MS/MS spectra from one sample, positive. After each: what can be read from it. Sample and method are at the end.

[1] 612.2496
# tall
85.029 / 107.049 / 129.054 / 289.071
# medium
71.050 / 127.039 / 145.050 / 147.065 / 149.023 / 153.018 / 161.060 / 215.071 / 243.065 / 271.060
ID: Likely formula C25H38O16 ([M+NH4]+, ion C25H42NO16+). Class: Organooxygen compounds. RT 59 s.
Peak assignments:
  289.071 C15H13O6+
  271.060 C15H11O5+
  243.065 C14H11O4+
  215.071 C13H11O3+
  161.060 C10H9O2+
  153.018 C7H5O4+
  149.023 C8H5O3+
  147.065 C6H11O4+
  145.050 C6H9O4+
  129.054 C6H9O3+
  127.039 C6H7O3+
  107.049 C7H7O+
  85.029 C4H5O2+
  71.050 C4H7O+

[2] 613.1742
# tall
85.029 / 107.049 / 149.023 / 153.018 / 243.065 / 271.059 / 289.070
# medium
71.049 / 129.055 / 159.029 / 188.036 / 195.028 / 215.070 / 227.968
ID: Likely formula C27H32O16 ([M+H]+, ion C27H33O16+). RT 61 s.
Peak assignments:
  289.070 C15H13O6+
  271.059 C15H11O5+
  243.065 C14H11O4+
  215.070 C13H11O3+
  195.028 C9H7O5+
  159.029 C6H7O5+
  153.018 C7H5O4+
  149.023 C8H5O3+
  129.055 C6H9O3+
  107.049 C7H7O+
  85.029 C4H5O2+
  71.049 C4H7O+

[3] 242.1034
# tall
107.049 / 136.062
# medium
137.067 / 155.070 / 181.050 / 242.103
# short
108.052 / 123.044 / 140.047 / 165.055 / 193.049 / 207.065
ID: Likely formula C12H11N5O ([M+H]+, ion C12H12N5O+). Class: Imidazopyrimidines. RT 74 s.
Peak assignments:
  242.103 precursor
  136.062 C5H6N5+
  107.049 C7H7O+

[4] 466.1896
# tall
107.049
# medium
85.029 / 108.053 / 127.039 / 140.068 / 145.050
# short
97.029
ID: Likely formula C19H28O12 ([M+NH4]+, ion C19H32NO12+). RT 77 s.
Peak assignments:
  145.050 C6H9O4+
  127.039 C6H7O3+
  107.049 C7H7O+
  85.029 C4H5O2+

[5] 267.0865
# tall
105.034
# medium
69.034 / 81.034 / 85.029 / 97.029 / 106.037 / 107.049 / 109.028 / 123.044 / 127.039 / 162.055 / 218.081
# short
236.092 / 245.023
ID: Composition C13H15O6+; not identified further. RT 78 s.
Peak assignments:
  127.039 C6H7O3+
  123.044 C7H7O2+
  109.028 C6H5O2+
  107.049 C7H7O+
  105.034 C7H5O+
  97.029 C5H5O2+
  85.029 C4H5O2+
  81.034 C5H5O+
  69.034 C4H5O+
Chance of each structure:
  vacciniin, O=C(OCC1OC(O)C(O)C(O)C1O)c1ccccc1 as [M+H-H2O]+: 24%
  O=C(OC1C(CO)OC(O)C(O)C1O)c1ccccc1 as [M+H-H2O]+: 4%
  O=C(OC1C(O)C2COC(O2)C1O)c1ccccc1 as [M+H]+: 3%
  O=C(OC1C2OCC(O2)C(O)C1O)c1ccccc1 as [M+H]+: 3%
  O=C(OC1C2COC(O2)C(O)C1O)c1ccccc1 as [M+H]+: 3%
  not listed: 63%

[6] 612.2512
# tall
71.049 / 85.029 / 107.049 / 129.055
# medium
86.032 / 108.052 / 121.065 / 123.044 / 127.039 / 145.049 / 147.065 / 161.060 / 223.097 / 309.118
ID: Likely formula C25H38O16 ([M+NH4]+, ion C25H42NO16+). Class: Organooxygen compounds. RT 91 s.
Peak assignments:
  309.118 C12H21O9+
  223.097 C12H15O4+
  161.060 C10H9O2+
  147.065 C6H11O4+
  145.049 C6H9O4+
  129.055 C6H9O3+
  127.039 C6H7O3+
  123.044 C7H7O2+
  121.065 C8H9O+
  107.049 C7H7O+
  85.029 C4H5O2+
  71.049 C4H7O+

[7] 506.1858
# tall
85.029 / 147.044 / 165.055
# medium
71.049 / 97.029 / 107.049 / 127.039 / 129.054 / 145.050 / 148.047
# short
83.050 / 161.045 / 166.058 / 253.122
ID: Likely formula C21H28O13 ([M+NH4]+, ion C21H32NO13+). RT 91 s.
Peak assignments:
  165.055 C9H9O3+
  145.050 C6H9O4+
  129.054 C6H9O3+
  127.039 C6H7O3+
  107.049 C7H7O+
  97.029 C5H5O2+
  85.029 C4H5O2+
  71.049 C4H7O+
Chance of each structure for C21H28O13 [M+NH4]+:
  O=C(C=Cc1ccc(OC2OC(CO)C(O)C(O)C2O)cc1)OC1OC(CO)C(O)C(O)C1O (in silico): 20%
  not listed: 80%

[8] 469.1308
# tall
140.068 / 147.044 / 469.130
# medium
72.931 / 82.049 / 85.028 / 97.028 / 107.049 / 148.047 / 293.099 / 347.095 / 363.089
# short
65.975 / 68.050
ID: Unassigned. RT 92 s.

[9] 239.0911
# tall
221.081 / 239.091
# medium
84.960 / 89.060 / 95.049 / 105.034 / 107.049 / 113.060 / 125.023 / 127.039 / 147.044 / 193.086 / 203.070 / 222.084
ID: Composition C12H15O5+; not identified further. RT 93 s.
Peak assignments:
  239.091 precursor
  221.081 C12H13O4+
  203.070 C12H11O3+
  193.086 C11H13O3+
  127.039 C6H7O3+
  125.023 C6H5O3+
  113.060 C6H9O2+
  107.049 C7H7O+
  105.034 C7H5O+
  95.049 C6H7O+
  89.060 C4H9O2+

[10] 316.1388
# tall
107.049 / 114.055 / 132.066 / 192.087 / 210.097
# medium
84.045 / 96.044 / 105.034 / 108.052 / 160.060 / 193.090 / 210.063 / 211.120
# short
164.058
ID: Best ion formula, uncertain: C14H22NO7+. RT 97 s.
Peak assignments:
  210.097 C7H16NO6+
  192.087 C7H14NO5+
  160.060 C6H10NO4+
  132.066 C5H10NO3+
  114.055 C5H8NO2+
  107.049 C7H7O+
  105.034 C7H5O+
  96.044 C5H6NO+
  84.045 C4H6NO+

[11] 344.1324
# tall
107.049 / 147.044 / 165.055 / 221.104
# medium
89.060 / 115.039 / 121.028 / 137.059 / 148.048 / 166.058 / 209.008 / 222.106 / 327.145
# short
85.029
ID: Likely formula C15H18O8 ([M+NH4]+, ion C15H22NO8+). RT 100 s.
Peak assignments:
  221.104 C9H17O6+
  165.055 C9H9O3+
  137.059 C8H9O2+
  121.028 C7H5O2+
  115.039 C5H7O3+
  107.049 C7H7O+
  89.060 C4H9O2+
  85.029 C4H5O2+
Chance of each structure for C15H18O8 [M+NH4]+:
  O=C(C=Cc1ccccc1O)OC1OC(CO)C(O)C(O)C1O: 5%
  Coumaroyl Hexoside, O=C(C=Cc1ccc(O)cc1)OC1OC(CO)C(O)C(O)C1O: 4%
  O=C(O)C=Cc1ccccc1OC1OC(CO)C(O)C(O)C1O: 3%
  not listed: 88%

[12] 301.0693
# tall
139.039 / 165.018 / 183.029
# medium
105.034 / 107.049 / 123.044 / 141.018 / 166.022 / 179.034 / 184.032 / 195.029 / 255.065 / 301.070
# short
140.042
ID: Composition C16H13O6+; not identified further. RT 101 s.
Peak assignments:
  301.070 precursor
  255.065 C15H11O4+
  195.029 C9H7O5+
  183.029 C8H7O5+
  179.034 C9H7O4+
  165.018 C8H5O4+
  141.018 C6H5O4+
  139.039 C7H7O3+
  123.044 C7H7O2+
  107.049 C7H7O+
  105.034 C7H5O+

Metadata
Species: Mus musculus
Mass spectrometer: Q Exactive
Preparation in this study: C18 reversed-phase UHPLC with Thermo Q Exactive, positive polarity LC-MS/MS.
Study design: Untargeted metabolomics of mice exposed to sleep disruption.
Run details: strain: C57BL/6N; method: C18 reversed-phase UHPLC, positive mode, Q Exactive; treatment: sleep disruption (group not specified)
Study: ONR MouseStudy
Repository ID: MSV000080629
